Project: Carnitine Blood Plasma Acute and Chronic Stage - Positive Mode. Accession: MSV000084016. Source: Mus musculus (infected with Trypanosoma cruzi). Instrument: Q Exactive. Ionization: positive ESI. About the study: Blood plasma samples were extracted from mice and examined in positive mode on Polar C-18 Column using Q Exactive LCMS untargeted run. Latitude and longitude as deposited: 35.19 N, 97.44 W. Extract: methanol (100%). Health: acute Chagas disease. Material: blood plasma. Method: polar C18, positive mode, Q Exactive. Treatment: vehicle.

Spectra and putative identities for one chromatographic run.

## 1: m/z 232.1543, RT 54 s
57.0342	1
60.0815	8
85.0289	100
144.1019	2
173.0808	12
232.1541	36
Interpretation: CAR 4:0, C11H21NO4, [M+H]+; acylcarnitine by its class-specific fragments. The spectrum gives chain length, not branching or attachment site.
Peak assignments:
- 232.1541 C11H22NO4+ (precursor)
- 173.0808 C8H13O4+ (C3H9N lost)
- 85.0289 C4H5O2+
- 60.0815 C3H10N+

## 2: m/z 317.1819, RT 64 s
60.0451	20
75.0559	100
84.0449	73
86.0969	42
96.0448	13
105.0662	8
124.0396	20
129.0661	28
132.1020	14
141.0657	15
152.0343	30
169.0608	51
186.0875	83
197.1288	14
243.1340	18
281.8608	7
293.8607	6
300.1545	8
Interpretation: Ion C13H25N4O5+, likely [M+H]+ of C13H24N4O5; structure open. Likely class: Carboxylic acids and derivatives.
Chance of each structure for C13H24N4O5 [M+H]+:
- Gly-Gln-Leu, CC(C)CC(NC(=O)C(CCC(N)=O)NC(=O)CN)C(=O)O 24%
- Gly-Gln-Ile, CCC(C)C(NC(=O)C(CCC(N)=O)NC(=O)CN)C(=O)O 4%
- something else 72%
Peak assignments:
- 243.1340 C11H19N2O4+ (C2H6N2O lost)
- 197.1288 C10H17N2O2+
- 186.0875 C7H12N3O3+
- 169.0608 C7H9N2O3+
- 152.0343 C7H6NO3+
- 141.0657 C6H9N2O2+
- 132.1020 C6H14NO2+
- 129.0661 C5H9N2O2+
- 124.0396 C6H6NO2+
- 105.0662 C3H9N2O2+
- 96.0448 C5H6NO+
- 86.0969 C5H12N+
- 84.0449 C4H6NO+
- 75.0559 C2H7N2O+
- 60.0451 C2H6NO+

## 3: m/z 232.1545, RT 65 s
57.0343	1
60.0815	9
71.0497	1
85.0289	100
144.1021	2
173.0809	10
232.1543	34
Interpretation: [M]+ of CAR 4:0, C11H22NO4; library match, given at the level the spectrum supports. The spectrum gives chain length, not branching or attachment site. Belongs to acylcarnitine.
Peak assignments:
- 232.1543 C11H22NO4+ (precursor)
- 173.0809 C8H13O4+ (C3H9N lost)
- 144.1021 C7H14NO2+ (C4H8O2 lost)
- 85.0289 C4H5O2+
- 71.0497 C4H7O+
- 60.0815 C3H10N+
- 57.0343 C3H5O+

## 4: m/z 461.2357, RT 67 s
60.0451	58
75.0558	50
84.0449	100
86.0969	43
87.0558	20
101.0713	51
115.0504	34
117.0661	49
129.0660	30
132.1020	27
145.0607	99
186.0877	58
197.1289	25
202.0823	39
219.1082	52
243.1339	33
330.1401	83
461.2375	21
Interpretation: Ion C18H33N6O8+, likely [M+H]+ of C18H32N6O8; structure open.
Chance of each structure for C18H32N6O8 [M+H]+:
- CC(C)CC(NC(=O)C(CCC(N)=O)NC(=O)CNC(=O)CNC(=O)C(N)CO)C(=O)O (in silico) 13%
- something else 87%
Peak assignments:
- 461.2375 C18H33N6O8+ (precursor)
- 330.1401 C12H20N5O6+
- 243.1339 C11H19N2O4+
- 202.0823 C7H12N3O4+
- 197.1289 C10H17N2O2+
- 186.0877 C7H12N3O3+
- 145.0607 C5H9N2O3+
- 132.1020 C6H14NO2+
- 129.0660 C5H9N2O2+
- 117.0661 C4H9N2O2+
- 115.0504 C4H7N2O2+
- 101.0713 C4H9N2O+
- 87.0558 C3H7N2O+
- 86.0969 C5H12N+
- 84.0449 C4H6NO+
- 75.0558 C2H7N2O+
- 60.0451 C2H6NO+

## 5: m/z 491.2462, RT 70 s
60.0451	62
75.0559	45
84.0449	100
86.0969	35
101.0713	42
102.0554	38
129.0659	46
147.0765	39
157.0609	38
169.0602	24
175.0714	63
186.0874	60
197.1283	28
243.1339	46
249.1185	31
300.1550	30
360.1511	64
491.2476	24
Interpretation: Ion C19H35N6O9+, likely [M+H]+ of C19H34N6O9; structure open. Likely class: Polypeptides.
Chance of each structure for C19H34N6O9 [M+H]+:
- CC(C)CC(NC(=O)C(CCC(N)=O)NC(=O)CNC(=O)C(CO)NC(=O)C(N)CO)C(=O)O (in silico) 22%
- something else 78%
Peak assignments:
- 491.2476 C19H35N6O9+ (precursor)
- 360.1511 C13H22N5O7+
- 243.1339 C11H19N2O4+
- 197.1283 C10H17N2O2+
- 186.0874 C7H12N3O3+
- 175.0714 C6H11N2O4+
- 169.0602 C5H7N5O2+•
- 157.0609 C6H9N2O3+
- 147.0765 C5H11N2O3+
- 129.0659 C5H9N2O2+
- 102.0554 C4H8NO2+
- 101.0713 C4H9N2O+
- 86.0969 C5H12N+
- 84.0449 C4H6NO+
- 75.0559 C2H7N2O+
- 60.0451 C2H6NO+

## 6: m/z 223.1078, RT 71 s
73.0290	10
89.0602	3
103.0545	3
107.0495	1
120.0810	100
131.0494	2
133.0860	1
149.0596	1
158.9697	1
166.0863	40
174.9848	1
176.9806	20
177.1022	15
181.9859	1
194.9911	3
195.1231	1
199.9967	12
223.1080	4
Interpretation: Formula C11H14N2O3, ion [M+H]+. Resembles Glycyl-L-phenylalanine (NCC(=O)NC(Cc1ccccc1)C(=O)O) but not peak for peak; possibly an isomer.
Peak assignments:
- 223.1080 C11H15N2O3+ (precursor)
- 177.1022 C10H13N2O+ (CH2O2 lost)
- 166.0863 C9H12NO2+ (C2H3NO lost)
- 149.0596 C9H9O2+ (C2H6N2O lost)
- 131.0494 C9H7O+ (C2H8N2O2 lost)
- 120.0810 C8H10N+
- 103.0545 C8H7+

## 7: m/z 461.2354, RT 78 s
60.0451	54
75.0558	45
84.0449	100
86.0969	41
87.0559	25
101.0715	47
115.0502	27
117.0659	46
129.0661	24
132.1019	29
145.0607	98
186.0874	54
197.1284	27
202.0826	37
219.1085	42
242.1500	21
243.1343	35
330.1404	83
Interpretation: Ion C18H33N6O8+, likely [M+H]+ of C18H32N6O8; structure open.
Chance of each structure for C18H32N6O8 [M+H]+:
- CC(C)CC(NC(=O)C(CCC(N)=O)NC(=O)CNC(=O)CNC(=O)C(N)CO)C(=O)O (in silico) 13%
- something else 87%
Peak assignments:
- 330.1404 C12H20N5O6+
- 243.1343 C11H19N2O4+
- 242.1500 C11H20N3O3+
- 219.1085 C7H15N4O4+
- 202.0826 C7H12N3O4+
- 197.1284 C10H17N2O2+
- 186.0874 C7H12N3O3+
- 145.0607 C5H9N2O3+
- 132.1019 C6H14NO2+
- 129.0661 C5H9N2O2+
- 117.0659 C4H9N2O2+
- 115.0502 C4H7N2O2+
- 101.0715 C4H9N2O+
- 87.0559 C3H7N2O+
- 86.0969 C5H12N+
- 84.0449 C4H6NO+
- 75.0558 C2H7N2O+
- 60.0451 C2H6NO+

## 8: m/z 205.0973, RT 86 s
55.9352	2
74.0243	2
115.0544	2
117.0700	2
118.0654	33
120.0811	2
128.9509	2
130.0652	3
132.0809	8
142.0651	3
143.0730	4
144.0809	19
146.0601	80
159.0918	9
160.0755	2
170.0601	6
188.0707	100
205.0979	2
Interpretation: Level 2: Tryptophan | C11H12N2O2 | [M+H]+ | NC(Cc1c[nH]c2ccccc12)C(=O)O The isomer O=C(O)CNCc1c[nH]c2ccccc12 fits about as well.
Peak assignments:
- 205.0979 C11H13N2O2+ (precursor)
- 188.0707 C11H10NO2+ (NH3 lost)
- 170.0601 C11H8NO+ (H2O + NH3 lost)
- 160.0755 C10H10NO+ (CH3NO lost)
- 159.0918 C10H11N2+ (CH2O2 lost)
- 146.0601 C9H8NO+ (C2H5NO lost)
- 144.0809 C10H10N+ (CH3NO2 lost)
- 142.0651 C10H8N+ (CH5NO2 lost)
- 132.0809 C9H10N+ (C2H3NO2 lost)
- 130.0652 C9H8N+ (C2H5NO2 lost)
- 118.0654 C8H8N+ (C3H5NO2 lost)
- 117.0700 C9H9+ (C2H4N2O2 lost)
- 115.0544 C9H7+ (C2H6N2O2 lost)
- 74.0243 C2H4NO2+

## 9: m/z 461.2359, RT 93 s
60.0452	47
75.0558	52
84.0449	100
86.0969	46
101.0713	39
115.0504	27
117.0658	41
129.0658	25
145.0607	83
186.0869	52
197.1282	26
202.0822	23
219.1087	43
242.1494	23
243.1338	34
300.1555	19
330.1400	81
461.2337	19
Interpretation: Ion C18H33N6O8+, likely [M+H]+ of C18H32N6O8; structure open.
Chance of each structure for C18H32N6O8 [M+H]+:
- CC(C)CC(NC(=O)C(CCC(N)=O)NC(=O)CNC(=O)CNC(=O)C(N)CO)C(=O)O (in silico) 13%
- something else 87%
Peak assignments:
- 461.2337 C18H33N6O8+ (precursor)
- 300.1555 C13H22N3O5+
- 243.1338 C11H19N2O4+
- 219.1087 C7H15N4O4+
- 202.0822 C7H12N3O4+
- 197.1282 C10H17N2O2+
- 145.0607 C5H9N2O3+
- 129.0658 C5H9N2O2+
- 117.0658 C4H9N2O2+
- 115.0504 C4H7N2O2+
- 101.0713 C4H9N2O+
- 86.0969 C5H12N+
- 84.0449 C4H6NO+
- 75.0558 C2H7N2O+
- 60.0452 C2H6NO+

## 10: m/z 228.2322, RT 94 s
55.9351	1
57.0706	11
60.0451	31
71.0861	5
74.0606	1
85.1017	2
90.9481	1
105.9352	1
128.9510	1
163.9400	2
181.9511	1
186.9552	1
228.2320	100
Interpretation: Ion C14H30NO+, likely [M+H]+ of C14H29NO; structure open.
Chance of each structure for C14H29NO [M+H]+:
- N-dodecylacetamide, CCCCCCCCCCCCNC(C)=O 48%
- something else 52%
Peak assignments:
- 228.2320 C14H30NO+ (precursor)
- 85.1017 C6H13+
- 71.0861 C5H11+
- 60.0451 C2H6NO+
- 57.0706 C4H9+

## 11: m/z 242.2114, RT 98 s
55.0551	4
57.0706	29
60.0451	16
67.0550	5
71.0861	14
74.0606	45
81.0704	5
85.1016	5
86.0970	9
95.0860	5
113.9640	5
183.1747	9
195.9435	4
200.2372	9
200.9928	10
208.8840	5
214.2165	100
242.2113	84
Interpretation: Ion formula C14H28NO2+; adduct and structure open.
Peak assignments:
- 242.2113 C14H28NO2+ (precursor)
- 214.2165 C13H28NO+ (CO lost)
- 183.1747 C12H23O+ (C2H5NO lost)
- 95.0860 C7H11+
- 86.0970 C5H12N+
- 85.1016 C6H13+
- 81.0704 C6H9+
- 74.0606 C3H8NO+
- 71.0861 C5H11+
- 67.0550 C5H7+
- 60.0451 C2H6NO+
- 57.0706 C4H9+
- 55.0551 C4H7+

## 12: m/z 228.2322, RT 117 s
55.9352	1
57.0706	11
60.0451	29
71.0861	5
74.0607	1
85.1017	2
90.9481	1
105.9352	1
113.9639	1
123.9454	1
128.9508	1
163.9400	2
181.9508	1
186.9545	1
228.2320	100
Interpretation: Ion C14H30NO+, likely [M+H]+ of C14H29NO; structure open.
Chance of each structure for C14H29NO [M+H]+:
- N-dodecylacetamide, CCCCCCCCCCCCNC(C)=O 48%
- something else 52%
Peak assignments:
- 228.2320 C14H30NO+ (precursor)
- 85.1017 C6H13+
- 71.0861 C5H11+
- 60.0451 C2H6NO+
- 57.0706 C4H9+

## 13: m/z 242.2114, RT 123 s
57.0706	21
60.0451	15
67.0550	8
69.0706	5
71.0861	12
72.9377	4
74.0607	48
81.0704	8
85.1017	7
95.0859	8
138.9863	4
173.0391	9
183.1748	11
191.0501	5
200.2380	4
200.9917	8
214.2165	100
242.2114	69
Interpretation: Ion formula C14H28NO2+; adduct and structure open.
Peak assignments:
- 242.2114 C14H28NO2+ (precursor)
- 214.2165 C13H28NO+ (CO lost)
- 183.1748 C12H23O+ (C2H5NO lost)
- 95.0859 C7H11+
- 85.1017 C6H13+
- 81.0704 C6H9+
- 74.0607 C3H8NO+
- 71.0861 C5H11+
- 69.0706 C5H9+
- 67.0550 C5H7+
- 60.0451 C2H6NO+
- 57.0706 C4H9+

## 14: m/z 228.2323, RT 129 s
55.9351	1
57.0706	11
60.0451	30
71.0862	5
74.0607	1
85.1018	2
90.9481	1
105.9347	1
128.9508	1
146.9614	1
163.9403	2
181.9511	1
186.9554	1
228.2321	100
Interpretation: Ion C14H30NO+, likely [M+H]+ of C14H29NO; structure open.
Chance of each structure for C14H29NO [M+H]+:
- N-dodecylacetamide, CCCCCCCCCCCCNC(C)=O 48%
- something else 52%
Peak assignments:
- 228.2321 C14H30NO+ (precursor)
- 85.1018 C6H13+
- 71.0862 C5H11+
- 60.0451 C2H6NO+
- 57.0706 C4H9+

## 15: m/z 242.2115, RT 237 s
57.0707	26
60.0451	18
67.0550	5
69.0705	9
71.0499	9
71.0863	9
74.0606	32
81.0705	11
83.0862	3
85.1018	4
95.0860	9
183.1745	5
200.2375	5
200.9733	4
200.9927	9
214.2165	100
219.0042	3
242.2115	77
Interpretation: Ion formula C14H28NO2+; adduct and structure open.
Peak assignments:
- 242.2115 C14H28NO2+ (precursor)
- 214.2165 C13H28NO+ (CO lost)
- 183.1745 C12H23O+ (C2H5NO lost)
- 95.0860 C7H11+
- 85.1018 C6H13+
- 81.0705 C6H9+
- 74.0606 C3H8NO+
- 71.0863 C5H11+
- 71.0499 C4H7O+
- 69.0705 C5H9+
- 67.0550 C5H7+
- 60.0451 C2H6NO+
- 57.0707 C4H9+

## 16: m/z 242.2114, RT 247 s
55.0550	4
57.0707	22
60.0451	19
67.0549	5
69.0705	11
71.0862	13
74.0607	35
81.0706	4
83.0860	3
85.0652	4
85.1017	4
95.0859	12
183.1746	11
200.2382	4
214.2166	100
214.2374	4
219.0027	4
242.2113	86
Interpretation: Ion formula C14H28NO2+; adduct and structure open.
Peak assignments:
- 242.2113 C14H28NO2+ (precursor)
- 214.2166 C13H28NO+ (CO lost)
- 183.1746 C12H23O+ (C2H5NO lost)
- 95.0859 C7H11+
- 85.1017 C6H13+
- 74.0607 C3H8NO+
- 71.0862 C5H11+
- 69.0705 C5H9+
- 67.0549 C5H7+
- 60.0451 C2H6NO+
- 57.0707 C4H9+
- 55.0550 C4H7+

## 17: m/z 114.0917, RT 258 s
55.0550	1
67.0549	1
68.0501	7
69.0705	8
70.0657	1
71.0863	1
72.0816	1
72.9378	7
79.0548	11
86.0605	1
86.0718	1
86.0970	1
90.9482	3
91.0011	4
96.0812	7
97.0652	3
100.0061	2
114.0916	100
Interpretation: Ion formula C6H12NO+; adduct and structure open.
Peak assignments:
- 114.0916 C6H12NO+ (precursor)
- 97.0652 C6H9O+ (NH3 lost)
- 96.0812 C6H10N+ (H2O lost)
- 86.0970 C5H12N+ (CO lost)
- 86.0605 C4H8NO+ (C2H4 lost)
- 79.0548 C6H7+ (H2O + NH3 lost)
- 72.0816 C4H10N+ (C2H2O lost)
- 71.0863 C5H11+ (HNCO lost)
- 70.0657 C4H8N+ (C2H4O lost)
- 69.0705 C5H9+ (CH3NO lost)
- 68.0501 C4H6N+ (C2H6O lost)
- 67.0549 C5H7+ (CH5NO lost)
- 55.0550 C4H7+ (C2H5NO lost)

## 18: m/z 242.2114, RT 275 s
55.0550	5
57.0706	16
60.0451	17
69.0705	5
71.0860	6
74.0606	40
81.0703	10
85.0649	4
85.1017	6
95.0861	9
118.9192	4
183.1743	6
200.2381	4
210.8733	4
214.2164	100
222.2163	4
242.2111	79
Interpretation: Ion formula C14H28NO2+; adduct and structure open.
Peak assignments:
- 242.2111 C14H28NO2+ (precursor)
- 214.2164 C13H28NO+ (CO lost)
- 183.1743 C12H23O+ (C2H5NO lost)
- 95.0861 C7H11+
- 85.1017 C6H13+
- 81.0703 C6H9+
- 74.0606 C3H8NO+
- 71.0860 C5H11+
- 69.0705 C5H9+
- 60.0451 C2H6NO+
- 57.0706 C4H9+
- 55.0550 C4H7+

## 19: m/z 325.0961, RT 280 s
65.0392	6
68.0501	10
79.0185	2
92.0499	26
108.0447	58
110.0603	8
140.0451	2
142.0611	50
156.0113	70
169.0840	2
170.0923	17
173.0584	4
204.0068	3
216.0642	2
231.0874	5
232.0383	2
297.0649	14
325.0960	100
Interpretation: Level 3: related to the [M+H]+ ion of sulfacytine, CCn1ccc(NS(=O)(=O)c2ccc(N)cc2)nc1=O, with +CH2O (+30.0106 Da). Likely C13H16N4O4S, observed as [M+H]+. The formula is firmer than the structure.
Peak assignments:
- 325.0960 C13H17N4O4S+ (precursor)
- 170.0923 C7H12N3O2+
- 156.0113 C6H6NO2S+
- 142.0611 C5H8N3O2+
- 110.0603 C6H8NO+
- 108.0447 C6H6NO+
- 92.0499 C6H6N+
- 68.0501 C4H6N+
- 65.0392 C5H5+

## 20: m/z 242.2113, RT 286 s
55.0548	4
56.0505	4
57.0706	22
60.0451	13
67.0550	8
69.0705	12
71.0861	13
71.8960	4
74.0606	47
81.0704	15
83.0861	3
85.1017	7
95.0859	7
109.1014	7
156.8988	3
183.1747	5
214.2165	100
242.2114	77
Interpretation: Ion formula C14H28NO2+; adduct and structure open.
Peak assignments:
- 242.2114 C14H28NO2+ (precursor)
- 214.2165 C13H28NO+ (CO lost)
- 183.1747 C12H23O+ (C2H5NO lost)
- 109.1014 C8H13+
- 95.0859 C7H11+
- 85.1017 C6H13+
- 81.0704 C6H9+
- 74.0606 C3H8NO+
- 71.0861 C5H11+
- 69.0705 C5H9+
- 67.0550 C5H7+
- 60.0451 C2H6NO+
- 57.0706 C4H9+

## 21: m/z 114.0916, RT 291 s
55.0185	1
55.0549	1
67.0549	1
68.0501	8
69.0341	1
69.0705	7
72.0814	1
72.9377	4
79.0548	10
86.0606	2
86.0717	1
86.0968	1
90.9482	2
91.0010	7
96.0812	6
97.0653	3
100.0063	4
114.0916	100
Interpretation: Ion formula C6H12NO+; adduct and structure open.
Peak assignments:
- 114.0916 C6H12NO+ (precursor)
- 97.0653 C6H9O+ (NH3 lost)
- 96.0812 C6H10N+ (H2O lost)
- 86.0968 C5H12N+ (CO lost)
- 86.0606 C4H8NO+ (C2H4 lost)
- 79.0548 C6H7+ (H2O + NH3 lost)
- 72.0814 C4H10N+ (C2H2O lost)
- 69.0705 C5H9+ (CH3NO lost)
- 69.0341 C4H5O+ (C2H7N lost)
- 68.0501 C4H6N+ (C2H6O lost)
- 67.0549 C5H7+ (CH5NO lost)
- 55.0549 C4H7+ (C2H5NO lost)
- 55.0185 C3H3O+ (C3H9N lost)

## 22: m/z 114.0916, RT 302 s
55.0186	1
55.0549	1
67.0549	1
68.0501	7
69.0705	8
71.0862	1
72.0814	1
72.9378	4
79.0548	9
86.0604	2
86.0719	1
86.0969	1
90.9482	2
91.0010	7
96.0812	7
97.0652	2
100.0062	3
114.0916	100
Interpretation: Ion formula C6H12NO+; adduct and structure open.
Peak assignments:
- 114.0916 C6H12NO+ (precursor)
- 97.0652 C6H9O+ (NH3 lost)
- 96.0812 C6H10N+ (H2O lost)
- 86.0969 C5H12N+ (CO lost)
- 86.0604 C4H8NO+ (C2H4 lost)
- 79.0548 C6H7+ (H2O + NH3 lost)
- 72.0814 C4H10N+ (C2H2O lost)
- 71.0862 C5H11+ (HNCO lost)
- 69.0705 C5H9+ (CH3NO lost)
- 68.0501 C4H6N+ (C2H6O lost)
- 67.0549 C5H7+ (CH5NO lost)
- 55.0549 C4H7+ (C2H5NO lost)
- 55.0186 C3H3O+ (C3H9N lost)

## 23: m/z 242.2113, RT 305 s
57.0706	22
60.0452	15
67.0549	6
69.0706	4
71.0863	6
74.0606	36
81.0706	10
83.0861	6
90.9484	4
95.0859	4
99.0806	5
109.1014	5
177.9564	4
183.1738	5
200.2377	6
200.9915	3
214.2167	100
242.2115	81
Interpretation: Ion formula C14H28NO2+; adduct and structure open.
Peak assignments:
- 242.2115 C14H28NO2+ (precursor)
- 214.2167 C13H28NO+ (CO lost)
- 109.1014 C8H13+
- 99.0806 C6H11O+
- 95.0859 C7H11+
- 83.0861 C6H11+
- 81.0706 C6H9+
- 74.0606 C3H8NO+
- 71.0863 C5H11+
- 69.0706 C5H9+
- 67.0549 C5H7+
- 60.0452 C2H6NO+
- 57.0706 C4H9+

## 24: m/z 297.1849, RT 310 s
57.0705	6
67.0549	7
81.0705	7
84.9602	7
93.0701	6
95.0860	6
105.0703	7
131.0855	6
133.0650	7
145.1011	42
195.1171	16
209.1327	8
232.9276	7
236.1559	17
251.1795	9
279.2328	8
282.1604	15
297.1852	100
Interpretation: Ion formula C20H25O2+; adduct and structure open. Likely class: Prenol lipids.
Peak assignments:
- 297.1852 C20H25O2+ (precursor)
- 251.1795 C19H23+ (CH2O2 lost)
- 236.1559 C18H20+•
- 209.1327 C16H17+ (C4H8O2 lost)
- 195.1171 C15H15+
- 145.1011 C11H13+
- 133.0650 C9H9O+
- 131.0855 C10H11+
- 105.0703 C8H9+
- 95.0860 C7H11+
- 93.0701 C7H9+
- 81.0705 C6H9+
- 67.0549 C5H7+
- 57.0705 C4H9+

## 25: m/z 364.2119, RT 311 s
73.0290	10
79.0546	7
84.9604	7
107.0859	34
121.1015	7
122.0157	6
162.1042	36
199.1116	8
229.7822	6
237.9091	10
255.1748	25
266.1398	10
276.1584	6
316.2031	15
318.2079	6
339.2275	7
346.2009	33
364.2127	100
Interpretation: Ion formula C20H30NO5+; adduct and structure open.
Chance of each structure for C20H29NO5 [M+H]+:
- CC12CCC(=O)C([N+](=O)[O-])=C1CCC1C2C(O)CC2(C)C1CCC2(C)O 11%
- CC12CCC(O[N+](=O)[O-])CC1=CCC1C2CCC2(C)C(C(=O)O)CCC12 6%
- something else 83%
Peak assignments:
- 364.2127 C20H30NO5+ (precursor)
- 346.2009 C20H28NO4+ (H2O lost)
- 318.2079 C19H28NO3+ (CH2O2 lost)
- 266.1398 C14H20NO4+ (C6H10O lost)
- 255.1748 C18H23O+
- 199.1116 C14H15O+
- 162.1042 C11H14O+•
- 121.1015 C9H13+
- 107.0859 C8H11+
- 79.0546 C6H7+
- 73.0290 C3H5O2+

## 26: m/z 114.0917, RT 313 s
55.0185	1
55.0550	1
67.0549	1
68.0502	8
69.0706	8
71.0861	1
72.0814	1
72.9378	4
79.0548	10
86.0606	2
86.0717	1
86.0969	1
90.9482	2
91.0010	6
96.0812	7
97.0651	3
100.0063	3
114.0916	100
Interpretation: Ion formula C6H12NO+; adduct and structure open. Possibly formed in the source.
Peak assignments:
- 114.0916 C6H12NO+ (precursor)
- 97.0651 C6H9O+ (NH3 lost)
- 96.0812 C6H10N+ (H2O lost)
- 86.0969 C5H12N+ (CO lost)
- 86.0606 C4H8NO+ (C2H4 lost)
- 79.0548 C6H7+ (H2O + NH3 lost)
- 72.0814 C4H10N+ (C2H2O lost)
- 71.0861 C5H11+ (HNCO lost)
- 69.0706 C5H9+ (CH3NO lost)
- 68.0502 C4H6N+ (C2H6O lost)
- 67.0549 C5H7+ (CH5NO lost)
- 55.0550 C4H7+ (C2H5NO lost)
- 55.0185 C3H3O+ (C3H9N lost)

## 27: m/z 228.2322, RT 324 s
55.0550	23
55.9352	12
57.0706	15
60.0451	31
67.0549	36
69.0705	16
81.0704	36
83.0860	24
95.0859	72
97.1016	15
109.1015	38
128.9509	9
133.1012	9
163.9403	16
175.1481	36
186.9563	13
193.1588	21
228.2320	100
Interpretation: Ion C14H30NO+, likely [M+H]+ of C14H29NO; structure open.
Chance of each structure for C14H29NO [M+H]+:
- 2-aminotetradec-3-en-1-ol, CCCCCCCCCCC=CC(N)CO 27%
- something else 73%
Peak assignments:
- 228.2320 C14H30NO+ (precursor)
- 109.1015 C8H13+
- 97.1016 C7H13+
- 95.0859 C7H11+
- 83.0860 C6H11+
- 81.0704 C6H9+
- 69.0705 C5H9+
- 67.0549 C5H7+
- 60.0451 C2H6NO+
- 57.0706 C4H9+
- 55.0550 C4H7+

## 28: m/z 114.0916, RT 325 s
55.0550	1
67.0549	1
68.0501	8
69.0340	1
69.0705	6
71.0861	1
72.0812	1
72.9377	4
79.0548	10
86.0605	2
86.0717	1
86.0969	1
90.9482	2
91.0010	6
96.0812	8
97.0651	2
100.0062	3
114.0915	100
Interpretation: Ion formula C6H12NO+; adduct and structure open.
Peak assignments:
- 114.0915 C6H12NO+ (precursor)
- 97.0651 C6H9O+ (NH3 lost)
- 96.0812 C6H10N+ (H2O lost)
- 86.0969 C5H12N+ (CO lost)
- 86.0605 C4H8NO+ (C2H4 lost)
- 79.0548 C6H7+ (H2O + NH3 lost)
- 72.0812 C4H10N+ (C2H2O lost)
- 71.0861 C5H11+ (HNCO lost)
- 69.0705 C5H9+ (CH3NO lost)
- 69.0340 C4H5O+ (C2H7N lost)
- 68.0501 C4H6N+ (C2H6O lost)
- 67.0549 C5H7+ (CH5NO lost)
- 55.0550 C4H7+ (C2H5NO lost)

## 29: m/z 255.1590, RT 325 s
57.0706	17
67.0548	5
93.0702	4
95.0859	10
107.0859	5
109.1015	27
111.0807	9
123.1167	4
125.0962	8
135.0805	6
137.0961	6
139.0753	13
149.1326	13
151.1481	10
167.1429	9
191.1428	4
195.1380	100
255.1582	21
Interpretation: Ion formula C14H23O4+; adduct and structure open.
Peak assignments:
- 255.1582 C14H23O4+ (precursor)
- 195.1380 C12H19O2+ (C2H4O2 lost)
- 191.1428 C13H19O+ (CH2O2 + H2O lost)
- 167.1429 C11H19O+ (C3H4O3 lost)
- 151.1481 C11H19+
- 149.1326 C11H17+
- 139.0753 C8H11O2+
- 137.0961 C9H13O+
- 135.0805 C9H11O+
- 125.0962 C8H13O+
- 123.1167 C9H15+
- 111.0807 C7H11O+
- 109.1015 C8H13+
- 107.0859 C8H11+
- 95.0859 C7H11+
- 93.0702 C7H9+
- 67.0548 C5H7+
- 57.0706 C4H9+
